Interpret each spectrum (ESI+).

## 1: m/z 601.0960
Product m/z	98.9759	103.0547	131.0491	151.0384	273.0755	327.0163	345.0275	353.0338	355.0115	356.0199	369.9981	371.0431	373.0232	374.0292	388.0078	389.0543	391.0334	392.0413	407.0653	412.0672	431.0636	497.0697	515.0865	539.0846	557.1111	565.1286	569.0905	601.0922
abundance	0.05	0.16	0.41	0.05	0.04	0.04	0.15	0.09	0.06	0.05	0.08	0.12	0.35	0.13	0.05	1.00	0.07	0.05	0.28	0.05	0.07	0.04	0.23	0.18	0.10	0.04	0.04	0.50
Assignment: No confident match or formula. Energy setting: 27.5.

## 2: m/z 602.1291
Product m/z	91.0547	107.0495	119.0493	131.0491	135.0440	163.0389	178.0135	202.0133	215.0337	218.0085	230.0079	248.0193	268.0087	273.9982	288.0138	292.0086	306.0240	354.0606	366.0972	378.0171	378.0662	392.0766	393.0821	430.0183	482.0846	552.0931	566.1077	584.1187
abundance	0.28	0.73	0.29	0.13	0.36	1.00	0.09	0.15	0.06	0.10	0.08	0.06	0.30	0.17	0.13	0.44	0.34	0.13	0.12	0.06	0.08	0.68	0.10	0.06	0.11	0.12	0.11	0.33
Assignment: Tentative composition C31H24NO12+. (p = 0.77). Energy setting: 27.5.
Fragment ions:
  584.1187 C31H22NO11+ loss of H2O
  566.1077 C31H20NO10+ loss of 2 H2O
  552.0931 C30H18NO10+ loss of CH6O2
  482.0846 C24H18O11+•
  392.0766 C21H14NO7+
  366.0972 C20H16NO6+
  354.0606 C18H12NO7+
  306.0240 C13H8NO8+
  268.0087 C10H6NO8+
  248.0193 C11H6NO6+
  215.0337 C12H7O4+
  163.0389 C9H7O3+
  135.0440 C8H7O2+
  131.0491 C9H7O+
  119.0493 C8H7O+
  107.0495 C7H7O+
  91.0547 C7H7+

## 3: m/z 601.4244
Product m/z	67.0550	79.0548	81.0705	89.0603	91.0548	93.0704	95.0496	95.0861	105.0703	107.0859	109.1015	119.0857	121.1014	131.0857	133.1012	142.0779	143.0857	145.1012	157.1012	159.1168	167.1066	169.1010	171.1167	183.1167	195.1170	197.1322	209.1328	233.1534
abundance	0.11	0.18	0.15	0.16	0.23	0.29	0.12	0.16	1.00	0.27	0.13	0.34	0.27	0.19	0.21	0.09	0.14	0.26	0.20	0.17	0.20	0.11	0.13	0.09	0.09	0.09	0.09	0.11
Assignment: Composition C40H57O4+; not identified further. (p = 0.99). Energy setting: 27.5.
Fragment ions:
  233.1534 C15H21O2+
  209.1328 C16H17+
  197.1322 C15H17+
  195.1170 C15H15+
  183.1167 C14H15+
  171.1167 C13H15+
  169.1010 C13H13+
  167.1066 C10H15O2+
  159.1168 C12H15+
  157.1012 C12H13+
  145.1012 C11H13+
  143.0857 C11H11+
  133.1012 C10H13+
  131.0857 C10H11+
  121.1014 C9H13+
  119.0857 C9H11+
  109.1015 C8H13+
  107.0859 C8H11+
  105.0703 C8H9+
  95.0861 C7H11+
  95.0496 C6H7O+
  93.0704 C7H9+
  91.0548 C7H7+
  81.0705 C6H9+
  79.0548 C6H7+
  67.0550 C5H7+

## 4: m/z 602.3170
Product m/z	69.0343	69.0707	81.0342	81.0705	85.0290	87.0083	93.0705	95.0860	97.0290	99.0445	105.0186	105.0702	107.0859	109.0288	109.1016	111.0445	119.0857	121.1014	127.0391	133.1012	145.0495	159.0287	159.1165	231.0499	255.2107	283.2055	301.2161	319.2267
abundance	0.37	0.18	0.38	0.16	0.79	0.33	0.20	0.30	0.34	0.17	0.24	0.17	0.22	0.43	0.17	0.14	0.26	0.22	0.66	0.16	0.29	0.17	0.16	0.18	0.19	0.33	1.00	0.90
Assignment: C29H48NO12+; most likely C29H44O12 as [M+NH4]+. No structure assigned. (p = 0.97). Energy setting: 27.5.
Fragment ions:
  319.2267 C20H31O3+
  301.2161 C20H29O2+
  283.2055 C20H27O+
  255.2107 C19H27+
  231.0499 C9H11O7+
  159.1165 C12H15+
  159.0287 C6H7O5+
  145.0495 C6H9O4+
  133.1012 C10H13+
  127.0391 C6H7O3+
  121.1014 C9H13+
  119.0857 C9H11+
  111.0445 C6H7O2+
  109.1016 C8H13+
  109.0288 C6H5O2+
  107.0859 C8H11+
  105.0702 C8H9+
  105.0186 C3H5O4+
  99.0445 C5H7O2+
  97.0290 C5H5O2+
  95.0860 C7H11+
  93.0705 C7H9+
  87.0083 C3H3O3+
  85.0290 C4H5O2+
  81.0705 C6H9+
  81.0342 C5H5O+
  69.0707 C5H9+
  69.0343 C4H5O+

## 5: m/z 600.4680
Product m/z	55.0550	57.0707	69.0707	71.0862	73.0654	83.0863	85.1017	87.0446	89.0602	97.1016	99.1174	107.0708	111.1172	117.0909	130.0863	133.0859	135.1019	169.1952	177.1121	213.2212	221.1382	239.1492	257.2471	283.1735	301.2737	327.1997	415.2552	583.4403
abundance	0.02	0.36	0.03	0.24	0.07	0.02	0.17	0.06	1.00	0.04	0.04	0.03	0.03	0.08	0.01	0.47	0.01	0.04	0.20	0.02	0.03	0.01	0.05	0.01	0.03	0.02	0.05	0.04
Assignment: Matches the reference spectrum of Polidocanol. Formula C30H62O10, ion [M+NH4]+, structure CCCCCCCCCCCCOCCOCCOCCOCCOCCOCCOCCOCCOCCO. Chain, branch and double-bond positions are not determined. Energy setting: 27.5.
Fragment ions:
  583.4403 C30H63O10+ loss of NH3
  415.2552 C18H39O10+
  301.2737 C18H37O3+
  257.2471 C16H33O2+
  239.1492 C10H23O6+
  221.1382 C10H21O5+
  213.2212 C14H29O+
  177.1121 C8H17O4+
  169.1952 C12H25+
  135.1019 C6H15O3+
  133.0859 C6H13O3+
  117.0909 C6H13O2+
  111.1172 C8H15+
  107.0708 C4H11O3+
  99.1174 C7H15+
  97.1016 C7H13+
  89.0602 C4H9O2+
  87.0446 C4H7O2+
  85.1017 C6H13+
  83.0863 C6H11+
  73.0654 C4H9O+
  71.0862 C5H11+
  69.0707 C5H9+
  57.0707 C4H9+
  55.0550 C4H7+

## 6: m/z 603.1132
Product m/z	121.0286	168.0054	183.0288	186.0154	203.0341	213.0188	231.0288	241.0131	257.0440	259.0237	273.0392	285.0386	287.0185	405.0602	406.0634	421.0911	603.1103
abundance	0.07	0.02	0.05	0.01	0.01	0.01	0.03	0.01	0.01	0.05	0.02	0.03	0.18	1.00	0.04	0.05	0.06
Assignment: Tentative composition C31H23O13+. (p = 0.51). Energy setting: 27.5.
Fragment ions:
  603.1103 precursor
  421.0911 C23H17O8+
  405.0602 C22H13O8+
  259.0237 C13H7O6+
  183.0288 C8H7O5+
  121.0286 C7H5O2+

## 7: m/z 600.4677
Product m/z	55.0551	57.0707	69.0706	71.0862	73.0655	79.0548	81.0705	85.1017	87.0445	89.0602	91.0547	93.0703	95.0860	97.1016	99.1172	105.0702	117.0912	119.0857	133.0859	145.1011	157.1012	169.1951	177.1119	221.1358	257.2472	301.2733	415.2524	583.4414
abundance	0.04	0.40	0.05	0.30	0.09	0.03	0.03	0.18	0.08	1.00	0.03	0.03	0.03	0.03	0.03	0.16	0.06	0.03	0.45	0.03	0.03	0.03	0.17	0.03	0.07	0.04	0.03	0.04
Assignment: C30H62O10, seen as [M+NH4]+. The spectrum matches Polidocanol, CCCCCCCCCCCCOCCOCCOCCOCCOCCOCCOCCOCCOCCO (MSI level 2). Chain isomers are possible. Energy setting: 27.5.
Fragment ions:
  583.4414 C30H63O10+ loss of NH3
  301.2733 C18H37O3+
  257.2472 C16H33O2+
  177.1119 C8H17O4+
  169.1951 C12H25+
  133.0859 C6H13O3+
  117.0912 C6H13O2+
  99.1172 C7H15+
  97.1016 C7H13+
  89.0602 C4H9O2+
  87.0445 C4H7O2+
  85.1017 C6H13+
  73.0655 C4H9O+
  71.0862 C5H11+
  69.0706 C5H9+
  57.0707 C4H9+
  55.0551 C4H7+

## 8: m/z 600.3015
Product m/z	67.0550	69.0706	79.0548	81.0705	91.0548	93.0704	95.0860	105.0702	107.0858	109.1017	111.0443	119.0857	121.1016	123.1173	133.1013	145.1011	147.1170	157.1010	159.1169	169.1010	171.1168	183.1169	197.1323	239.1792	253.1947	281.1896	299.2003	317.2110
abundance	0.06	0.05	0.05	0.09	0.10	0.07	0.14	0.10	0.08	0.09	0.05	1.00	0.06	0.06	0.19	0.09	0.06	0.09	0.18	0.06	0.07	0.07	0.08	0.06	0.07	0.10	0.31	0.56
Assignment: C29H46NO12+; most likely C29H42O12 as [M+NH4]+. No structure assigned. (p = 0.97). Energy setting: 27.5.
Fragment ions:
  317.2110 C20H29O3+
  299.2003 C20H27O2+
  281.1896 C20H25O+
  253.1947 C19H25+
  239.1792 C18H23+
  197.1323 C15H17+
  183.1169 C14H15+
  171.1168 C13H15+
  169.1010 C13H13+
  159.1169 C12H15+
  157.1010 C12H13+
  147.1170 C11H15+
  145.1011 C11H13+
  133.1013 C10H13+
  123.1173 C9H15+
  121.1016 C9H13+
  119.0857 C9H11+
  111.0443 C6H7O2+
  109.1017 C8H13+
  107.0858 C8H11+
  105.0702 C8H9+
  95.0860 C7H11+
  93.0704 C7H9+
  91.0548 C7H7+
  81.0705 C6H9+
  79.0548 C6H7+
  69.0706 C5H9+
  67.0550 C5H7+

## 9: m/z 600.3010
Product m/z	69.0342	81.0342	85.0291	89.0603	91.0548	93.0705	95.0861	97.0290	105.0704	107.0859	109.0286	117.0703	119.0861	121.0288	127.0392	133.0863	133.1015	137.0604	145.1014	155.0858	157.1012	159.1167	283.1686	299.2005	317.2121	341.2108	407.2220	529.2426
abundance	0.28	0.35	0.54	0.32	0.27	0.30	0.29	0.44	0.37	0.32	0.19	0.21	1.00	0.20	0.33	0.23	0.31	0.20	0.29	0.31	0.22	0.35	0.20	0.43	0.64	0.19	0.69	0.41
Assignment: C29H46NO12+; most likely C29H42O12 as [M+NH4]+. No structure assigned. (p = 0.94). Energy setting: 27.5.
Fragment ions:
  529.2426 C29H37O9+ loss of H9NO3
  407.2220 C26H31O4+
  341.2108 C22H29O3+
  317.2121 C20H29O3+
  299.2005 C20H27O2+
  159.1167 C12H15+
  157.1012 C12H13+
  155.0858 C12H11+
  145.1014 C11H13+
  137.0604 C8H9O2+
  133.1015 C10H13+
  133.0863 C6H13O3+
  127.0392 C6H7O3+
  121.0288 C7H5O2+
  119.0861 C9H11+
  117.0703 C9H9+
  109.0286 C6H5O2+
  107.0859 C8H11+
  105.0704 C8H9+
  97.0290 C5H5O2+
  95.0861 C7H11+
  93.0705 C7H9+
  91.0548 C7H7+
  89.0603 C4H9O2+
  85.0291 C4H5O2+
  81.0342 C5H5O+
  69.0342 C4H5O+

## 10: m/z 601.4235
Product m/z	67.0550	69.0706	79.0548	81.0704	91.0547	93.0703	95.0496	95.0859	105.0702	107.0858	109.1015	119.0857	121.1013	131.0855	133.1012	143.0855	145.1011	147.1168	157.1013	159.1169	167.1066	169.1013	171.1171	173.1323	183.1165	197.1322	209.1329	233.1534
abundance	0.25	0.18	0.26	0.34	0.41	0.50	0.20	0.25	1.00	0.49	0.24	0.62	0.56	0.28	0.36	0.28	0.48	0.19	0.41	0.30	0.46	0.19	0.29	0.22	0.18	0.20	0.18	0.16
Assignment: Composition C40H57O4+; not identified further. Likely class: Prenol lipids. (p = 0.99). Energy setting: 27.5.
Fragment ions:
  233.1534 C15H21O2+
  209.1329 C16H17+
  197.1322 C15H17+
  183.1165 C14H15+
  173.1323 C13H17+
  171.1171 C13H15+
  169.1013 C13H13+
  167.1066 C10H15O2+
  159.1169 C12H15+
  157.1013 C12H13+
  147.1168 C11H15+
  145.1011 C11H13+
  143.0855 C11H11+
  133.1012 C10H13+
  131.0855 C10H11+
  121.1013 C9H13+
  119.0857 C9H11+
  109.1015 C8H13+
  107.0858 C8H11+
  105.0702 C8H9+
  95.0859 C7H11+
  95.0496 C6H7O+
  93.0703 C7H9+
  91.0547 C7H7+
  81.0704 C6H9+
  79.0548 C6H7+
  69.0706 C5H9+
  67.0550 C5H7+

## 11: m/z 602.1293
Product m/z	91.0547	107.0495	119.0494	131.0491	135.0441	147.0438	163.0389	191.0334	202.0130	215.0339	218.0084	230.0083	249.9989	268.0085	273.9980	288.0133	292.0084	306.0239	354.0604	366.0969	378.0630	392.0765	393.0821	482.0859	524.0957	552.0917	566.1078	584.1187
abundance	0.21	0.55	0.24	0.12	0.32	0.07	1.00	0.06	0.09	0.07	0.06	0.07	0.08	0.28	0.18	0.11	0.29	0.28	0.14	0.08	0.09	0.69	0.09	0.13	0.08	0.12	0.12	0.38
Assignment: Tentative composition C31H24NO12+. (p = 0.77). Energy setting: 27.5.
Fragment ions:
  584.1187 C31H22NO11+ loss of H2O
  566.1078 C31H20NO10+ loss of 2 H2O
  552.0917 C30H18NO10+ loss of CH6O2
  482.0859 C24H18O11+•
  392.0765 C21H14NO7+
  366.0969 C20H16NO6+
  354.0604 C18H12NO7+
  306.0239 C13H8NO8+
  268.0085 C10H6NO8+
  215.0339 C12H7O4+
  191.0334 C10H7O4+
  163.0389 C9H7O3+
  147.0438 C9H7O2+
  135.0441 C8H7O2+
  131.0491 C9H7O+
  119.0494 C8H7O+
  107.0495 C7H7O+
  91.0547 C7H7+

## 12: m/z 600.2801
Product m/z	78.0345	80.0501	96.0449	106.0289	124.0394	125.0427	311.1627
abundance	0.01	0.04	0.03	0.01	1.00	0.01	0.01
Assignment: Composition C32H42NO10+; not identified further. (p = 0.98). Energy setting: 27.5.
Fragment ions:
  124.0394 C6H6NO2+

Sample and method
Source given for the study: Scutellaria barbata
Acquired on: Q Exactive
Study: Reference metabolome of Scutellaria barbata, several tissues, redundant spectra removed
